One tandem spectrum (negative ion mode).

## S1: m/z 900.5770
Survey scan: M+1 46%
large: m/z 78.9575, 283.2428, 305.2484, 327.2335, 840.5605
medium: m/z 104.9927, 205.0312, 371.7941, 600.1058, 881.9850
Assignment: Ion C51H83NO10P-, likely [M+HCOO]- of C50H82NO8P; structure open. Class: Glycerophospholipids. Observed at 316 s. CE 40.
Peak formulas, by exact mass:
m/z 327.2335 C22H31O2-
m/z 305.2484 C20H33O2-
m/z 283.2428 C21H31-

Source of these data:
Source: Mus musculus
MS platform: Thermo Q Exactive Plus Orbitrap
Sample: genotype: Fgf21 floxed control (wild type); treatment: sham surgery (control); material: heart; method: negative ion mode, reversed phase C18; time: 8 weeks post-surgery; sample source: Heart
Title: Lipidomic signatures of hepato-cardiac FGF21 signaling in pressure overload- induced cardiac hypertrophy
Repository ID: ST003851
